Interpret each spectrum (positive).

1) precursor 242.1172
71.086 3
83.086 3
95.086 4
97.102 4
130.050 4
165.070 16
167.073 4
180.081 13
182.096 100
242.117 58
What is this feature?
Likely formula C15H15NO2 ([M+H]+, ion C15H16NO2+). (p = 0.95). tR 656 s.
Peaks:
242.117: precursor
182.096: C13H12N+ loss of C2H4O2
180.081: C13H10N+ loss of C2H6O2
165.070: C13H9+ loss of C2H7NO2

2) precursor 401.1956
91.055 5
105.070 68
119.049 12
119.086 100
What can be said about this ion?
Composition C23H29O6+; not identified further. (p = 0.94). tR 657 s.
Peaks:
119.086: C9H11+
119.049: C8H7O+
105.070: C8H9+
91.055: C7H7+

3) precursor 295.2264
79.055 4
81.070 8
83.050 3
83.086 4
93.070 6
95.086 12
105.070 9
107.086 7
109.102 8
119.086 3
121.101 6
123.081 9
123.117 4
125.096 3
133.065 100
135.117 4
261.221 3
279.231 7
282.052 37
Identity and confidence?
Composition C18H31O3+; not identified further. (p = 0.93). tR 662 s.
Peaks:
133.065: C9H9O+
123.117: C9H15+
123.081: C8H11O+
121.101: C9H13+
109.102: C8H13+
107.086: C8H11+
105.070: C8H9+
95.086: C7H11+
93.070: C7H9+
83.086: C6H11+
81.070: C6H9+
79.055: C6H7+

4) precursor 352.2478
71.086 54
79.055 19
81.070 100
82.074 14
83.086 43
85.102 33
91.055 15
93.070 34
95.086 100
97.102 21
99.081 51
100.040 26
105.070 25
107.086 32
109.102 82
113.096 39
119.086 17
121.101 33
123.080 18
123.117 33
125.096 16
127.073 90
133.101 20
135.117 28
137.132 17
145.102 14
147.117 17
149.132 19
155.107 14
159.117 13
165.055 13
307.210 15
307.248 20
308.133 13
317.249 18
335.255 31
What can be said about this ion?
Composition C20H34NO4+; not identified further. (p = 0.91). tR 666 s.
Peaks:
165.055: C9H9O3+
159.117: C12H15+
155.107: C9H15O2+
149.132: C11H17+
147.117: C11H15+
145.102: C11H13+
137.132: C10H17+
135.117: C10H15+
133.101: C10H13+
125.096: C8H13O+
123.117: C9H15+
123.080: C8H11O+
121.101: C9H13+
119.086: C9H11+
113.096: C7H13O+
109.102: C8H13+
107.086: C8H11+
105.070: C8H9+
99.081: C6H11O+
97.102: C7H13+
95.086: C7H11+
93.070: C7H9+
91.055: C7H7+
85.102: C6H13+
83.086: C6H11+
81.070: C6H9+
79.055: C6H7+
71.086: C5H11+

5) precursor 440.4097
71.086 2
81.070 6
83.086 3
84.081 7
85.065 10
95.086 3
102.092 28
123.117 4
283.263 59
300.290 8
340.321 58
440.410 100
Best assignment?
Likely formula C27H53NO3 ([M+H]+, ion C27H54NO3+). Likely class: Fatty Acyls. (p = 0.97). tR 667 s.
Peaks:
440.410: precursor
340.321: C21H42NO2+
300.290: C18H38NO2+
283.263: C18H35O2+
123.117: C9H15+
102.092: C5H12NO+
95.086: C7H11+
85.065: C5H9O+
84.081: C5H10N+
83.086: C6H11+
81.070: C6H9+
Ranked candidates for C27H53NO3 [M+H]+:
CCCCCCCCCCCCCCCC(=O)OCCN1C(C)(C)CC(O)CC1(C)C (in silico) (0.20)
other (0.80)

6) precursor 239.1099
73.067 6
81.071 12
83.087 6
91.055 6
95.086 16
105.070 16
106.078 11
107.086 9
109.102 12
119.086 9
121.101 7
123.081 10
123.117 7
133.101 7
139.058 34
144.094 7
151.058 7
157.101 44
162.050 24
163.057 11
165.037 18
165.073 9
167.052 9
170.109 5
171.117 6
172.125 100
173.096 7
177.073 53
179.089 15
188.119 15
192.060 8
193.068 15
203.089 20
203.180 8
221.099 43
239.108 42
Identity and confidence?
Ion formula probably C13H19O2S+. (p = 0.83). tR 668 s.
Peaks:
221.099: C13H17OS+ loss of H2O
203.089: C13H15S+ loss of 2 H2O
193.068: C11H13OS+ loss of C2H6O
188.119: C13H16O+•
179.089: C11H15S+ loss of C2H4O2
177.073: C11H13S+ loss of C2H6O2
173.096: C12H13O+ loss of CH6OS
172.125: C13H16+•
171.117: C13H15+ loss of H4O2S
167.052: C9H11OS+ loss of C4H8O
165.073: C10H13S+ loss of C3H6O2
165.037: C9H9OS+ loss of C4H10O
163.057: C10H11S+ loss of C3H8O2
162.050: C10H10S+•
157.101: C12H13+ loss of CH6O2S
151.058: C9H11S+ loss of C4H8O2
139.058: C8H11S+
133.101: C10H13+
123.117: C9H15+
123.081: C8H11O+
121.101: C9H13+
119.086: C9H11+
109.102: C8H13+
107.086: C8H11+
106.078: C8H10+•
105.070: C8H9+
95.086: C7H11+
91.055: C7H7+

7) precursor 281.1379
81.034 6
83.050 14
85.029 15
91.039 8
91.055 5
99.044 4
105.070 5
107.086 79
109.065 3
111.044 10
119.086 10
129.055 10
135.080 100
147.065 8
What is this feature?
Composition C15H21O5+; not identified further. (p = 0.99). tR 670 s.
Peaks:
147.065: C6H11O4+
135.080: C9H11O+
129.055: C6H9O3+
119.086: C9H11+
111.044: C6H7O2+
107.086: C8H11+
105.070: C8H9+
91.055: C7H7+
91.039: C3H7O3+
85.029: C4H5O2+
83.050: C5H7O+
81.034: C5H5O+
Ranked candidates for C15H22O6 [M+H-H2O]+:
Cc1ccc(C2OC(CO)C(O)C(C(O)CO)O2)cc1C (0.09)
Cc1ccc(C2OCC(O)C(C(O)C(O)CO)O2)c(C)c1 (0.05)
other (0.86)

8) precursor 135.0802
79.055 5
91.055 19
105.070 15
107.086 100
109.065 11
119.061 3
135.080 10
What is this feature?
Composition C9H11O+; not identified further. Likely class: Benzene and substituted derivatives. (p = 1.00). tR 671 s.
Peaks:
135.080: precursor
109.065: C7H9O+ loss of C2H2
107.086: C8H11+ loss of CO
105.070: C8H9+ loss of CH2O
91.055: C7H7+ loss of C2H4O
79.055: C6H7+ loss of C3H4O

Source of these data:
Study organism: Streptomyces
MS platform: Q Exactive
Extract: methanol
Title: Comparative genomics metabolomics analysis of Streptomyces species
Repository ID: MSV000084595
